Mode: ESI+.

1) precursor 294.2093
DOMINANT at m/z 161.0963 [C11H13O+ loss of C6H15NO2].
MAJOR at m/z 203.1065 221.1170 [C13H17O3+ loss of C4H11N].
MINOR at m/z 162.0993 181.0523 237.1118 238.1448 [C13H20NO3+ loss of C4H8] 277.1780.
TRACE at m/z 222.1193.
What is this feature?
Ion formula C17H28NO3+; adduct and structure open. This ion alone may not settle the call. Retention 4.3 min.

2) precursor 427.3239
DOMINANT at m/z 427.3209 [C28H43O3+ precursor].
MINOR at m/z 109.1019 [C8H13+] 191.1818 313.2193 409.3096 [C28H41O2+ loss of H2O] 410.3164 [C28H42O2+•].
TRACE at m/z 81.0692 [C6H9+] 83.0865 [C6H11+] 95.0851 [C7H11+] 97.0998 107.0859 [C8H11+] 121.0658 [C8H9O+] 121.1019 123.1167 [C9H15+] 159.1097 177.1696 193.1945 [C14H25+] 205.1969 219.1762 227.1447 233.1553 235.1327 [C14H19O3+ loss of C14H24] 247.2031 261.1528 285.1813 301.1748 303.1962 [C19H27O3+ loss of C9H16] 325.2131 331.2257 [C21H31O3+ loss of C7H12] 339.2318 [C23H31O2+ loss of C5H12O] 340.2432 341.8769 343.2299 345.2451 357.2392 367.8839.
What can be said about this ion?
Ion formula C28H43O3+; adduct and structure open. Retention 4.5 min.

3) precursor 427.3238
DOMINANT at m/z 427.3192 [C28H43O3+ precursor].
MINOR at m/z 313.2159 [C21H29O2+ loss of C7H14O] 339.2323 [C23H31O2+ loss of C5H12O] 409.3123 [C28H41O2+ loss of H2O] 410.3162.
TRACE at m/z 97.1009 [C7H13+] 107.0856 [C8H11+] 109.1006 [C8H13+] 121.0999 123.1169 [C9H15+] 131.0892 135.1168 [C10H15+] 163.1509 165.1676 177.1272 [C12H17O+] 177.1625 185.1329 [C14H17+] 191.1775 205.1964 207.1384 [C13H19O2+] 219.1333 233.1522 235.1304 245.1535 [C16H21O2+ loss of C12H22O] 247.1339 [C15H19O3+ loss of C13H24] 261.1509 285.1825 301.2176 [C20H29O2+ loss of C8H14O] 303.1940 325.2272 327.2308 [C22H31O2+ loss of C6H12O] 331.2202 353.2621 357.2433 [C23H33O3+ loss of C5H10] 371.2576 [C24H35O3+ loss of C4H8] 391.2991 [C28H39O+ loss of 2 H2O].
Annotation?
Ion formula C28H43O3+; adduct and structure open. Retention 4.5 min.
Possible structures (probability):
  3beta,5alpha,9alpha-trihydroxyergosta-7,22-dien-6-one, CC(C)C(C)C=CC(C)C1CCC2C3=CC(=O)C4(O)CC(O)CCC4(C)C3(O)CCC21C as [M+H-H2O]+, p=21%
  Gymnasterol, CC(C)C(C)C=CC(C)C1CC2OC23C2=CC(O)C4=CC(O)CCC4(C)C2CCC13C as [M+H]+, p=4%
  something else, p=75%

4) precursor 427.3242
DOMINANT at m/z 427.3211 [C28H43O3+ precursor].
MAJOR at m/z 409.3090 [C28H41O2+ loss of H2O].
MINOR at m/z 410.3128.
TRACE at m/z 95.0852 [C7H11+] 97.1008 [C7H13+] 107.0879 109.1004 [C8H13+] 121.1008 123.1188 137.1331 [C10H17+] 147.1146 177.1619 191.1770 201.1289 201.1597 203.1805 [C15H23+] 219.1705 233.1527 235.1291 236.1262 245.1572 247.1310 261.1438 275.1645 [C17H23O3+ loss of C11H20] 285.1854 [C19H25O2+ loss of C9H18O] 301.1875 303.1959 [C19H27O3+ loss of C9H16] 313.2210 325.2092 331.2259 [C21H31O3+ loss of C7H12] 339.2318 [C23H31O2+ loss of C5H12O] 340.2324 343.2204 357.2505 391.2911 425.3734.
Best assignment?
Ion formula C28H43O3+; adduct and structure open. Retention 4.6 min.
Possible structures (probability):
  3beta,5alpha,9alpha-trihydroxyergosta-7,22-dien-6-one, CC(C)C(C)C=CC(C)C1CCC2C3=CC(=O)C4(O)CC(O)CCC4(C)C3(O)CCC21C as [M+H-H2O]+, p=18%
  Gymnasterol, CC(C)C(C)C=CC(C)C1CC2OC23C2=CC(O)C4=CC(O)CCC4(C)C2CCC13C as [M+H]+, p=3%
  something else, p=79%

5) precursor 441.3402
DOMINANT at m/z 441.3364 [C29H45O3+ precursor].
MAJOR at m/z 423.3261 [C29H43O2+ loss of H2O].
MINOR at m/z 123.1182 203.1795 [C15H23+] 424.3301 439.3562.
TRACE at m/z 83.0864 [C6H11+] 95.0855 [C7H11+] 105.0735 107.0850 [C8H11+] 109.1003 137.1320 [C10H17+] 147.1147 177.1647 [C13H21+] 193.1565 201.1272 [C14H17O+] 204.1842 215.1778 219.1381 [C14H19O2+] 219.1765 223.0931 247.1680 249.1521 249.1840 [C16H25O2+ loss of C13H20O] 275.1646 [C17H23O3+ loss of C12H22] 299.1977 315.1951 [C20H27O3+ loss of C9H18] 317.2104 [C20H29O3+ loss of C9H16] 325.2188 327.2333 [C22H31O2+ loss of C7H14O] 339.2334 [C23H31O2+ loss of C6H14O] 343.2223 353.2475 [C24H33O2+ loss of C5H12O] 357.2438 [C23H33O3+ loss of C6H12] 385.2819 425.3369.
Best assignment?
Ion formula C29H45O3+; adduct and structure open. Retention 5.5 min.

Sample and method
Organism: Euphorbia hyssopifolia
Mass spectrometer: Maxis II q-TOF
Preparation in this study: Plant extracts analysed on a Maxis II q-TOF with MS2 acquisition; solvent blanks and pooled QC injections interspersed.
Run details: material: stem
Project: Various plant parts
